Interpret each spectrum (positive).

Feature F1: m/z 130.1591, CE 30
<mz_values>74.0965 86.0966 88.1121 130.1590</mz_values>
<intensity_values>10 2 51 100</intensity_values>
<assignment>"C4H12N+ (loss of C4H8)" "C5H12N+ (loss of C3H8)" "C5H14N+ (loss of C3H6)" "C8H20N+ (precursor)"</assignment>
-> The ion is C8H20N+. Likely class: Organonitrogen compounds. tR 417 s.

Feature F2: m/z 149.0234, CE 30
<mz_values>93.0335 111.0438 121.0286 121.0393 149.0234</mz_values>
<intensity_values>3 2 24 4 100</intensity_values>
<assignment>"C6H5O+ (loss of C2O2)" "" "C7H5O2+ (loss of CO)" "" "C8H5O3+ (precursor)"</assignment>
-> The ion is C8H5O3+. tR 418 s.

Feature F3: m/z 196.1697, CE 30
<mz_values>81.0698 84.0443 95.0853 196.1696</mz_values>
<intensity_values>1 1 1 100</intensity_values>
<assignment>"C6H9+ (loss of C6H13NO)" "C4H6NO+ (loss of C8H16)" "C7H11+ (loss of C5H11NO)" "C12H22NO+ (precursor)"</assignment>
-> The ion is C12H22NO+. tR 420 s.

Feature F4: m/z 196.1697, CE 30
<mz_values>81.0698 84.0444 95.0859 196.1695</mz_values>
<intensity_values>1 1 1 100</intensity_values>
<assignment>"C6H9+ (loss of C6H13NO)" "C4H6NO+ (loss of C8H16)" "C7H11+ (loss of C5H11NO)" "C12H22NO+ (precursor)"</assignment>
-> The ion is C12H22NO+. tR 415 s.

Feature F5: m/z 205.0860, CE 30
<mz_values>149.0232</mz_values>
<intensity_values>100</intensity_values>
<assignment>"C8H5O3+ (loss of C4H8)"</assignment>
-> The ion is C12H13O3+. tR 421 s.

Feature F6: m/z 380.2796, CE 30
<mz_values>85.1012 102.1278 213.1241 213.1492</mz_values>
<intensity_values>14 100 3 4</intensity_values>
<assignment>"C6H13+" "C6H16N+" "" ""</assignment>
-> The ion is C22H38NO4+. tR 414 s.

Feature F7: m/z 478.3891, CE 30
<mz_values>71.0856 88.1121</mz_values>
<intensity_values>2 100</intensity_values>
<assignment>"" "C5H14N+"</assignment>
-> The ion is C29H52NO4+. Likely class: Steroids and steroid derivatives. tR 417 s.

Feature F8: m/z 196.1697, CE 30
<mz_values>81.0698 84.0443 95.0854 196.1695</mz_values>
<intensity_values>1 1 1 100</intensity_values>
<assignment>"C6H9+ (loss of C6H13NO)" "C4H6NO+ (loss of C8H16)" "C7H11+ (loss of C5H11NO)" "C12H22NO+ (precursor)"</assignment>
-> The ion is C12H22NO+. tR 412 s.

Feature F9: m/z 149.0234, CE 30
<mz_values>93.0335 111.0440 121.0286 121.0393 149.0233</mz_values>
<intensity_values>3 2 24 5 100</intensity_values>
<assignment>"C6H5O+ (loss of C2O2)" "" "C7H5O2+ (loss of CO)" "" "C8H5O3+ (precursor)"</assignment>
-> The ion is C8H5O3+. tR 415 s.

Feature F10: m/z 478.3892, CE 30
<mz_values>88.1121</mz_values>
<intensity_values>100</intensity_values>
<assignment>"C5H14N+"</assignment>
-> The ion is C29H52NO4+. Likely class: Steroids and steroid derivatives. tR 420 s.

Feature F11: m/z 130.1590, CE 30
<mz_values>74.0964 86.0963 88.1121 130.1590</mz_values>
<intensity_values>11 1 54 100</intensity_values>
<assignment>"C4H12N+ (loss of C4H8)" "" "C5H14N+ (loss of C3H6)" "C8H20N+ (precursor)"</assignment>
-> The ion is C8H20N+. Likely class: Organonitrogen compounds. tR 423 s.

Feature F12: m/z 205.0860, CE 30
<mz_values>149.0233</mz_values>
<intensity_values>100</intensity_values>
<assignment>"C8H5O3+ (loss of C4H8)"</assignment>
-> The ion is C12H13O3+. tR 413 s.

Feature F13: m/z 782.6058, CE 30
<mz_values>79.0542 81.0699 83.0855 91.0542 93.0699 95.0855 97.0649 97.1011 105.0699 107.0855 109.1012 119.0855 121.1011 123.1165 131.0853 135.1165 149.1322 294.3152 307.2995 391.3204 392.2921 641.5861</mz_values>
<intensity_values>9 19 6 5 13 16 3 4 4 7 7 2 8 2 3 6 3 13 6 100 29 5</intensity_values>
<assignment>"C6H7+" "C6H9+" "C6H11+" "C7H7+" "C7H9+" "C7H11+" "" "" "" "C8H11+" "C8H13+" "" "C9H13+" "" "" "C10H15+" "" "C20H40N+" "C21H39O+" "C25H43O3+" "C20H43NO4P+" "C43H77O3+ (loss of C2H8NO4P)"</assignment>
-> C45H85NO7P+; most likely C45H84NO7P as [M+H]+. No structure assigned. Likely class: Glycerophospholipids. tR 414 s.

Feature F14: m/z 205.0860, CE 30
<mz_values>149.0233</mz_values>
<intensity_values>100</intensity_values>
<assignment>"C8H5O3+ (loss of C4H8)"</assignment>
-> The ion is C12H13O3+. tR 418 s.

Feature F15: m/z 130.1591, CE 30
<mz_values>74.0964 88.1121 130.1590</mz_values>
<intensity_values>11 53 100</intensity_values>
<assignment>"C4H12N+ (loss of C4H8)" "C5H14N+ (loss of C3H6)" "C8H20N+ (precursor)"</assignment>
-> The ion is C8H20N+. Likely class: Organonitrogen compounds. tR 420 s.

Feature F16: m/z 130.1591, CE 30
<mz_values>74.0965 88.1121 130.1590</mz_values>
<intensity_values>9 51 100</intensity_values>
<assignment>"C4H12N+ (loss of C4H8)" "C5H14N+ (loss of C3H6)" "C8H20N+ (precursor)"</assignment>
-> The ion is C8H20N+. Likely class: Organonitrogen compounds. tR 415 s.

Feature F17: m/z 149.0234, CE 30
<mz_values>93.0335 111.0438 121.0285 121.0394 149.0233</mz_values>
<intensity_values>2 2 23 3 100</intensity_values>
<assignment>"C6H5O+ (loss of C2O2)" "" "C7H5O2+ (loss of CO)" "" "C8H5O3+ (precursor)"</assignment>
-> The ion is C8H5O3+. tR 412 s.

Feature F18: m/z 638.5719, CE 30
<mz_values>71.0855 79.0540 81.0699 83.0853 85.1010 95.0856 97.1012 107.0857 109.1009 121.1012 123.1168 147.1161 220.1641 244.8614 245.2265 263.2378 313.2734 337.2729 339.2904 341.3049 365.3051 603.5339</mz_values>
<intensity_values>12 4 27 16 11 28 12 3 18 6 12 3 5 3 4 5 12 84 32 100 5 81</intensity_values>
<assignment>"C5H11+" "C6H7+" "C6H9+" "C6H11+" "C6H13+" "C7H11+" "C7H13+" "" "C8H13+" "C9H13+" "C9H15+" "" "" "" "" "C18H31O+" "C19H37O3+" "C21H37O3+" "" "C21H41O3+" "C23H41O3+" "C39H71O4+ (loss of H2O + NH3)"</assignment>
-> DG 36:2, C39H72O5, [M+NH4]+; diacylglycerol by its class-specific fragments. tR 417 s.

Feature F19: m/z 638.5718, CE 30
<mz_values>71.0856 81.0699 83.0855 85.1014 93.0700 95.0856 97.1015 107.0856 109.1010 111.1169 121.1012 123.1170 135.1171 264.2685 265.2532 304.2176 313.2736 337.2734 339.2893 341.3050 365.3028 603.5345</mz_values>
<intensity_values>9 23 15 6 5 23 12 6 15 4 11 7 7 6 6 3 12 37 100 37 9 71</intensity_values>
<assignment>"C5H11+" "C6H9+" "C6H11+" "C6H13+" "C7H9+" "C7H11+" "C7H13+" "C8H11+" "C8H13+" "C8H15+" "C9H13+" "C9H15+" "C10H15+" "C18H34N+" "C18H33O+" "" "C19H37O3+" "C21H37O3+" "C21H39O3+" "C21H41O3+" "" "C39H71O4+ (loss of H2O + NH3)"</assignment>
-> DG 36:2, C39H72O5, [M+NH4]+; diacylglycerol by its class-specific fragments. tR 414 s.

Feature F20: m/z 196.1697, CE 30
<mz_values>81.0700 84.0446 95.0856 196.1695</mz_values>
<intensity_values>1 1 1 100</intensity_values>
<assignment>"C6H9+ (loss of C6H13NO)" "C4H6NO+ (loss of C8H16)" "C7H11+ (loss of C5H11NO)" "C12H22NO+ (precursor)"</assignment>
-> The ion is C12H22NO+. tR 417 s.

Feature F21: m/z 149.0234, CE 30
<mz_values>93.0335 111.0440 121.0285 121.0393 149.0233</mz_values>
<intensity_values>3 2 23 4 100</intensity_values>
<assignment>"C6H5O+ (loss of C2O2)" "" "C7H5O2+ (loss of CO)" "" "C8H5O3+ (precursor)"</assignment>
-> The ion is C8H5O3+. tR 420 s.

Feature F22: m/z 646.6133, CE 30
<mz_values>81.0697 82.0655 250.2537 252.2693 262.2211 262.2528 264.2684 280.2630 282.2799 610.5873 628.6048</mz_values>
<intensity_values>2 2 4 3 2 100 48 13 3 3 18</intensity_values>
<assignment>"" "" "" "" "" "C18H32N+" "C18H34N+" "C18H34NO+" "" "" ""</assignment>
-> Fragments are those of a ceramide. Mass fits Cer 42:3;O2, C42H79NO3, as [M+H]+. tR 419 s.

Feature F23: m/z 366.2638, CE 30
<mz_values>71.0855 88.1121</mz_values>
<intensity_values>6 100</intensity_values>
<assignment>"C5H11+" "C5H14N+"</assignment>
-> Ion formula probably C21H36NO4+. tR 418 s.

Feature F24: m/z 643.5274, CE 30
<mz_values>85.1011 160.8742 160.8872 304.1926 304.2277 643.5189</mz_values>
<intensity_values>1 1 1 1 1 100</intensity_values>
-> No confident match or formula. tR 416 s.

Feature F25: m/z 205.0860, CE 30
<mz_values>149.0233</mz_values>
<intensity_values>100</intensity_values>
<assignment>"C8H5O3+ (loss of C4H8)"</assignment>
-> The ion is C12H13O3+. tR 415 s.

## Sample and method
Sample origin: Homo sapiens
Instrument: Thermo Q Exactive HF hybrid Orbitrap
Sample: material: iPSC-derived cardiomyocytes; genotype: HADHA mutant; mass range: lowmz; time: 6 days; method: reversed phase C18, positive mode; treatment: fatty acid supplementation
Title: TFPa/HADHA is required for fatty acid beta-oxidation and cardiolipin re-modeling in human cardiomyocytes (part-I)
